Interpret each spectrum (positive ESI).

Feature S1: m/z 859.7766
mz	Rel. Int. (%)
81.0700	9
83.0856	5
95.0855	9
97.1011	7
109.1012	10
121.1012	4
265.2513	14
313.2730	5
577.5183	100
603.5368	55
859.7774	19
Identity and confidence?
C55H103O6+; most likely C55H102O6 as [M+H]+. No structure assigned. Class: Glycerolipids. (p = 0.95). Observed at 874 s. Energy setting: 22.5.
Peak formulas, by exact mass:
  81.0700: C6H9+
  83.0856: C6H11+
  95.0855: C7H11+
  97.1011: C7H13+
  109.1012: C8H13+
  121.1012: C9H13+
  265.2513: C18H33O+
  313.2730: C19H37O3+
  577.5183: C37H69O4+
  603.5368: C39H71O4+
  859.7774: precursor

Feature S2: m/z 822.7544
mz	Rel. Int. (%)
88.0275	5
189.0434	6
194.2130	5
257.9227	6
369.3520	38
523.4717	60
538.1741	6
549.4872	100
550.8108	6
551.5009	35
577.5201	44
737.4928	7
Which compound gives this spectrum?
[M+NH4]+ of TG 48:1, C51H96O6 (rule-based lipid annotation). Observed at 885 s. Energy setting: 22.5.
Peak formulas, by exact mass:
  369.3520: C27H45+
  523.4717: C33H63O4+
  549.4872: C35H65O4+
  551.5009: C35H67O4+
  577.5201: C37H69O4+

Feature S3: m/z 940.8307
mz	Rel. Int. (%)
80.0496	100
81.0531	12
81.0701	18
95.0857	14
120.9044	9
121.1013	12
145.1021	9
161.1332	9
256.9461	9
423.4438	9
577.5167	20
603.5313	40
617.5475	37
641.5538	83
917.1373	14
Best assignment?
Ion formula C60H110NO6+; adduct and structure open. (p = 0.92). Observed at 876 s. Energy setting: 22.5.
Peak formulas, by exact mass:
  81.0701: C6H9+
  95.0857: C7H11+
  121.1013: C9H13+
  145.1021: C11H13+
  161.1332: C12H17+
  577.5167: C37H69O4+
  603.5313: C39H71O4+
  617.5475: C40H73O4+
  641.5538: C42H73O4+

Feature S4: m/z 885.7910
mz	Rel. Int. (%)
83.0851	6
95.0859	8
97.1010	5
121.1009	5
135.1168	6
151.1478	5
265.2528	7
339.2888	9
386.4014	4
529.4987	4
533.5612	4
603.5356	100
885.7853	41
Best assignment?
Best ion formula, uncertain: C57H105O6+. Observed at 875 s. Energy setting: 22.5.
Peak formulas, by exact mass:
  83.0851: C6H11+
  95.0859: C7H11+
  97.1010: C7H13+
  121.1009: C9H13+
  135.1168: C10H15+
  151.1478: C11H19+
  265.2528: C18H33O+
  339.2888: C21H39O3+
  529.4987: C36H65O2+
  603.5356: C39H71O4+
  885.7853: precursor

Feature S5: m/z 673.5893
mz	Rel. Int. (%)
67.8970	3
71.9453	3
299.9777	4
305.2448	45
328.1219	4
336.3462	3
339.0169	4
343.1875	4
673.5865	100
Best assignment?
[M+Na]+ of CE 18:1, C45H78O2. Another ion of the same compound would help confirm this. (p = 0.93). Observed at 884 s. Energy setting: 22.5.
Peak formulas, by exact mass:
  305.2448: C18H34NaO2+
  673.5865: precursor

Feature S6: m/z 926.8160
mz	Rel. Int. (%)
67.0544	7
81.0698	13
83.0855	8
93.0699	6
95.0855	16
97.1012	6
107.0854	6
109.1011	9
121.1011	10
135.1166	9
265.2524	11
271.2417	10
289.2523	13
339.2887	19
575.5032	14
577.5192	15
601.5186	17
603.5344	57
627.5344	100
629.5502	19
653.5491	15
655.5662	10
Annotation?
Lipid: TG 56:5 (C59H104O6, [M+NH4]+). Observed at 864 s. Energy setting: 22.5.
Peak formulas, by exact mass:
  67.0544: C5H7+
  81.0698: C6H9+
  83.0855: C6H11+
  93.0699: C7H9+
  95.0855: C7H11+
  97.1012: C7H13+
  107.0854: C8H11+
  109.1011: C8H13+
  121.1011: C9H13+
  135.1166: C10H15+
  265.2524: C18H33O+
  271.2417: C20H31+
  289.2523: C20H33O+
  339.2887: C21H39O3+
  575.5032: C37H67O4+
  577.5192: C37H69O4+
  601.5186: C39H69O4+
  603.5344: C39H71O4+
  627.5344: C41H71O4+
  629.5502: C41H73O4+
  653.5491: C43H73O4+
  655.5662: C43H75O4+

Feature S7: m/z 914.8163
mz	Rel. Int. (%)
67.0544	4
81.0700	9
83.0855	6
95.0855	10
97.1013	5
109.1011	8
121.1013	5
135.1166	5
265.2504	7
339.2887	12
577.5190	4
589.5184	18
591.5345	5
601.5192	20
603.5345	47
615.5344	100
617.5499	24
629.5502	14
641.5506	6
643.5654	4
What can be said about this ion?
Lipid: TG 55:4 (C58H104O6, [M+NH4]+). Observed at 870 s. Energy setting: 22.5.
Peak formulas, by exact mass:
  67.0544: C5H7+
  81.0700: C6H9+
  83.0855: C6H11+
  95.0855: C7H11+
  97.1013: C7H13+
  109.1011: C8H13+
  121.1013: C9H13+
  135.1166: C10H15+
  339.2887: C21H39O3+
  577.5190: C37H69O4+
  589.5184: C38H69O4+
  591.5345: C38H71O4+
  601.5192: C39H69O4+
  603.5345: C39H71O4+
  615.5344: C40H71O4+
  617.5499: C40H73O4+
  629.5502: C41H73O4+
  641.5506: C42H73O4+
  643.5654: C42H75O4+

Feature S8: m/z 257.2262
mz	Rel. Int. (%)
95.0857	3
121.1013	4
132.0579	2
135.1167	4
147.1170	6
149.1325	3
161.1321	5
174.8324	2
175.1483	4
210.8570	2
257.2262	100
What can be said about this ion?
Ion formula C19H29+; adduct and structure open. (p = 0.99). Observed at 885 s. Energy setting: 22.5.
Peak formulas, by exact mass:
  95.0857: C7H11+
  121.1013: C9H13+
  135.1167: C10H15+
  147.1170: C11H15+
  149.1325: C11H17+
  161.1321: C12H17+ loss of C7H12
  175.1483: C13H19+ loss of C6H10
  257.2262: precursor

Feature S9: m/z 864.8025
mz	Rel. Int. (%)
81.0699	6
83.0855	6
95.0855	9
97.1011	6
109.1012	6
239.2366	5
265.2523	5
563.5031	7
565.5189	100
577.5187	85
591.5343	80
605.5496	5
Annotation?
Level 3: TG 51:1 | C54H102O6 | [M+NH4]+. Sum composition; the individual chains are not resolved. Observed at 882 s. Energy setting: 22.5.
Peak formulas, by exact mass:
  81.0699: C6H9+
  83.0855: C6H11+
  95.0855: C7H11+
  97.1011: C7H13+
  109.1012: C8H13+
  239.2366: C16H31O+
  265.2523: C18H33O+
  563.5031: C36H67O4+
  565.5189: C36H69O4+
  577.5187: C37H69O4+
  591.5343: C38H71O4+
  605.5496: C39H73O4+

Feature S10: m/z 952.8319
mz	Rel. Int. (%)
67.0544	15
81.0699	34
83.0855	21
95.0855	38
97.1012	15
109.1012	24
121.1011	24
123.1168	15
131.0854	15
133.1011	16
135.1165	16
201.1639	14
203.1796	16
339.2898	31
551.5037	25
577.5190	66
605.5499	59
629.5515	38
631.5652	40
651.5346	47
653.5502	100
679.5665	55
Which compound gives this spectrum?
Level 3: TG 58:6 | C61H106O6 | [M+NH4]+. Sum composition; the individual chains are not resolved. Observed at 871 s. Energy setting: 22.5.
Peak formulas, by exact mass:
  67.0544: C5H7+
  81.0699: C6H9+
  83.0855: C6H11+
  95.0855: C7H11+
  97.1012: C7H13+
  109.1012: C8H13+
  121.1011: C9H13+
  123.1168: C9H15+
  131.0854: C10H11+
  133.1011: C10H13+
  135.1165: C10H15+
  201.1639: C15H21+
  203.1796: C15H23+
  339.2898: C21H39O3+
  551.5037: C35H67O4+
  577.5190: C37H69O4+
  605.5499: C39H73O4+
  629.5515: C41H73O4+
  631.5652: C41H75O4+
  651.5346: C43H71O4+
  653.5502: C43H73O4+
  679.5665: C45H75O4+

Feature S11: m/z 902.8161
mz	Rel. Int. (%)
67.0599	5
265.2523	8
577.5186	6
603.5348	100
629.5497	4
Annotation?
Level 3: TG 54:3 | C57H104O6 | [M+NH4]+. Sum composition; the individual chains are not resolved. Observed at 878 s. Energy setting: 22.5.
Peak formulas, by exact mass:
  265.2523: C18H33O+
  577.5186: C37H69O4+
  603.5348: C39H71O4+
  629.5497: C41H73O4+

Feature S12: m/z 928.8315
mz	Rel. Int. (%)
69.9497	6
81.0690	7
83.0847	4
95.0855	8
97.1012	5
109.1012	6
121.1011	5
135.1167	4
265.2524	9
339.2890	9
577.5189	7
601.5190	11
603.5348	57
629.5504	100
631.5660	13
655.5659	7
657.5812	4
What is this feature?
Lipid: TG 56:4 (C59H106O6, [M+NH4]+). Observed at 880 s. Energy setting: 22.5.
Peak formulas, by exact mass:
  81.0690: C6H9+
  83.0847: C6H11+
  95.0855: C7H11+
  97.1012: C7H13+
  109.1012: C8H13+
  121.1011: C9H13+
  135.1167: C10H15+
  265.2524: C18H33O+
  339.2890: C21H39O3+
  577.5189: C37H69O4+
  601.5190: C39H69O4+
  603.5348: C39H71O4+
  629.5504: C41H73O4+
  631.5660: C41H75O4+
  655.5659: C43H75O4+
  657.5812: C43H77O4+

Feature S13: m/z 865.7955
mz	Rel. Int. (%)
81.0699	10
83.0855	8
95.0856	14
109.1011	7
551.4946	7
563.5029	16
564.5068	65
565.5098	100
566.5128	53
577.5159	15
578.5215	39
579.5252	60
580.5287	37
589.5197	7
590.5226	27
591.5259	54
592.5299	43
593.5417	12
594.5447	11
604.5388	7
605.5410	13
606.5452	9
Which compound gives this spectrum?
Ion formula C53H105N2O6+; adduct and structure open. Another ion of the same compound would help confirm this. (p = 0.98). Observed at 865 s. Energy setting: 22.5.
Peak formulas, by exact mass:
  81.0699: C6H9+
  83.0855: C6H11+
  95.0856: C7H11+
  109.1011: C8H13+
  563.5029: C36H67O4+
  566.5128: C35H68NO4+
  580.5287: C36H70NO4+
  592.5299: C37H70NO4+
  594.5447: C37H72NO4+
  605.5410: C38H71NO4+•
  606.5452: C38H72NO4+

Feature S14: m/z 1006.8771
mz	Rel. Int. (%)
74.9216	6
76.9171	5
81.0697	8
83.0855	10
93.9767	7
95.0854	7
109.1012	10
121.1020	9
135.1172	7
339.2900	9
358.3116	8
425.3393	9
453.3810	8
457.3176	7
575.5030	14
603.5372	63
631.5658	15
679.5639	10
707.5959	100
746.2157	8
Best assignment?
Ion formula C65H116NO6+; adduct and structure open. Class: Glycerolipids. (p = 0.96). Observed at 884 s. Energy setting: 22.5.
Peak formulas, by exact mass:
  81.0697: C6H9+
  83.0855: C6H11+
  95.0854: C7H11+
  109.1012: C8H13+
  121.1020: C9H13+
  135.1172: C10H15+
  339.2900: C21H39O3+
  358.3116: C24H40NO+
  425.3393: C29H45O2+
  575.5030: C37H67O4+
  631.5658: C41H75O4+
  679.5639: C45H75O4+
  707.5959: C47H79O4+

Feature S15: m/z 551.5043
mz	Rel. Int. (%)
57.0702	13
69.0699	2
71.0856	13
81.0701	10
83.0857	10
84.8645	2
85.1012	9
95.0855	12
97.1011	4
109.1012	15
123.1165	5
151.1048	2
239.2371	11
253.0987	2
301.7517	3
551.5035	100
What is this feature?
Ion formula C35H67O4+; adduct and structure open. Class: Glycerolipids. (p = 1.00) Possibly an in-source product of S10. Observed at 873 s. Energy setting: 22.5.
Peak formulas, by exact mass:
  57.0702: C4H9+
  69.0699: C5H9+
  71.0856: C5H11+
  81.0701: C6H9+
  83.0857: C6H11+
  85.1012: C6H13+
  95.0855: C7H11+
  97.1011: C7H13+
  109.1012: C8H13+
  123.1165: C9H15+
  239.2371: C16H31O+
  551.5035: precursor

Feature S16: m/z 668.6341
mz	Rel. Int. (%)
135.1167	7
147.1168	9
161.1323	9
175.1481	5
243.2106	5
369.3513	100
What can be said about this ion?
Fragments are those of a cholesteryl ester. Mass fits CE 18:1, C45H78O2, as [M+NH4]+. Observed at 884 s. Energy setting: 22.5.
Peak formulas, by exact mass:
  135.1167: C10H15+
  147.1168: C11H15+
  161.1323: C12H17+
  175.1481: C13H19+
  243.2106: C18H27+
  369.3513: C27H45+

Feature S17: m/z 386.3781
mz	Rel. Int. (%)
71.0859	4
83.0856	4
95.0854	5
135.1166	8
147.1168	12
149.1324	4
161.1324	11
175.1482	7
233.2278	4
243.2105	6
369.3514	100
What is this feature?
Ion formula C27H48N+; adduct and structure open. Class: Steroids and steroid derivatives. (p = 1.00). Observed at 884 s. Energy setting: 22.5.
Peak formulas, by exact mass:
  71.0859: C5H11+
  83.0856: C6H11+
  95.0854: C7H11+
  135.1166: C10H15+
  147.1168: C11H15+
  149.1324: C11H17+
  161.1324: C12H17+
  175.1482: C13H19+
  233.2278: C17H29+
  243.2105: C18H27+
  369.3514: C27H45+ loss of NH3

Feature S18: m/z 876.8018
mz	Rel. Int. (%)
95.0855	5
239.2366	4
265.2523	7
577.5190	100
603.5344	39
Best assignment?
[M+NH4]+ of TG 52:2, C55H102O6 (rule-based lipid annotation). Observed at 877 s. Energy setting: 22.5.
Peak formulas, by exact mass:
  95.0855: C7H11+
  239.2366: C16H31O+
  265.2523: C18H33O+
  577.5190: C37H69O4+
  603.5344: C39H71O4+

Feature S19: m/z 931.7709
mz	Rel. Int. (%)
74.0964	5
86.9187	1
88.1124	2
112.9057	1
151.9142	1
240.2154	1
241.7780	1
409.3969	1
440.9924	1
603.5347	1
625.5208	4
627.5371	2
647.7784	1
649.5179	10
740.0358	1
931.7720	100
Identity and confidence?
Best ion formula, uncertain: C59H104NaO6+. Observed at 869 s. Energy setting: 22.5.
Peak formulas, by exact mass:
  625.5208: C41H69O4+
  627.5371: C41H71O4+
  931.7720: precursor

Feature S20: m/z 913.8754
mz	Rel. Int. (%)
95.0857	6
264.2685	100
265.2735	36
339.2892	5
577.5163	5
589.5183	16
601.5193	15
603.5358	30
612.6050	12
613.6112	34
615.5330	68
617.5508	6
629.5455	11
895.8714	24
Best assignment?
Not annotated. Observed at 871 s. Energy setting: 22.5.

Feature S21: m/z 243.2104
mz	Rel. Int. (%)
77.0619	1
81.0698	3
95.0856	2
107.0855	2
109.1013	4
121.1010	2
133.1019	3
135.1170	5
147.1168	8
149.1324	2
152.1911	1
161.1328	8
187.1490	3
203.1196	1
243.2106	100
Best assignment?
Ion formula C18H27+; adduct and structure open. (p = 1.00). Observed at 885 s. Energy setting: 22.5.
Peak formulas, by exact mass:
  81.0698: C6H9+
  95.0856: C7H11+
  107.0855: C8H11+
  109.1013: C8H13+
  121.1010: C9H13+
  133.1019: C10H13+
  135.1170: C10H15+
  147.1168: C11H15+ loss of C7H12
  149.1324: C11H17+ loss of C7H10
  161.1328: C12H17+ loss of C6H10
  187.1490: C14H19+ loss of C4H8
  243.2106: precursor

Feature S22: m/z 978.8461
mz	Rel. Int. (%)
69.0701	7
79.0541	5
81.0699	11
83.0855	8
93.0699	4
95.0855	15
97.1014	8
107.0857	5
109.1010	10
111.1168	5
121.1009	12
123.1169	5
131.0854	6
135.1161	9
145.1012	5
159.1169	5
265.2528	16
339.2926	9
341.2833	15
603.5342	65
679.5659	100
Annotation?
[M+NH4]+ of TG 60:7, C63H108O6 (rule-based lipid annotation). Only the total of carbons and double bonds is known. Observed at 865 s. Energy setting: 22.5.
Peak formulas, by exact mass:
  69.0701: C5H9+
  79.0541: C6H7+
  81.0699: C6H9+
  83.0855: C6H11+
  93.0699: C7H9+
  95.0855: C7H11+
  97.1014: C7H13+
  107.0857: C8H11+
  109.1010: C8H13+
  111.1168: C8H15+
  121.1009: C9H13+
  123.1169: C9H15+
  131.0854: C10H11+
  135.1161: C10H15+
  145.1012: C11H13+
  159.1169: C12H15+
  265.2528: C18H33O+
  341.2833: C24H37O+
  603.5342: C39H71O4+
  679.5659: C45H75O4+

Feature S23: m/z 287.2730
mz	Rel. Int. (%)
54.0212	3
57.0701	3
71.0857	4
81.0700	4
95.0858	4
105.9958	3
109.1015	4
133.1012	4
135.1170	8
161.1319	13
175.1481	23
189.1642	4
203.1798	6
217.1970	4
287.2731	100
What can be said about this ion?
Ion formula C21H35+; adduct and structure open. (p = 0.96). Observed at 885 s. Energy setting: 22.5.
Peak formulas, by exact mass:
  57.0701: C4H9+
  71.0857: C5H11+
  81.0700: C6H9+
  95.0858: C7H11+
  109.1015: C8H13+
  133.1012: C10H13+
  135.1170: C10H15+
  161.1319: C12H17+
  175.1481: C13H19+
  189.1642: C14H21+ loss of C7H14
  203.1798: C15H23+ loss of C6H12
  287.2731: precursor

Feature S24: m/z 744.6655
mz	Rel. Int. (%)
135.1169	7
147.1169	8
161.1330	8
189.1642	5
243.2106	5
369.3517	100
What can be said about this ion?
Level 3: CE 24:5 | C51H82O2 | [M+NH4]+. Observed at 872 s. Energy setting: 22.5.
Peak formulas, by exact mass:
  135.1169: C10H15+
  147.1169: C11H15+
  161.1330: C12H17+
  189.1642: C14H21+
  243.2106: C18H27+
  369.3517: C27H45+

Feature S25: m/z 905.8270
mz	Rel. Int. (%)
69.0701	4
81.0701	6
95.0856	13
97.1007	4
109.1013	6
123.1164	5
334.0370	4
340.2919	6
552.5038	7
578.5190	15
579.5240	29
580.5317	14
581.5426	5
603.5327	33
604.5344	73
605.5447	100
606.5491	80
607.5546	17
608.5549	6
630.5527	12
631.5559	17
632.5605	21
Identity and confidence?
Ion formula C56H109N2O6+; adduct and structure open. Another ion of the same compound would help confirm this. (p = 0.97). Observed at 884 s. Energy setting: 22.5.
Peak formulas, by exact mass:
  69.0701: C5H9+
  81.0701: C6H9+
  95.0856: C7H11+
  97.1007: C7H13+
  109.1013: C8H13+
  123.1164: C9H15+
  580.5317: C36H70NO4+
  605.5447: C34H73N2O6+
  606.5491: C38H72NO4+
  631.5559: C40H73NO4+•
  632.5605: C40H74NO4+

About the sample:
Organism or sample type: Homo sapiens
MS platform: Thermo Q Exactive Orbitrap
Method: Reversed phase; Acquity CSH C18 (100 x 2.1mm, 1.7um)
Strain: HepG2
Time: 24 h
Material: HepG2 cells
Treatment: untreated control
Project: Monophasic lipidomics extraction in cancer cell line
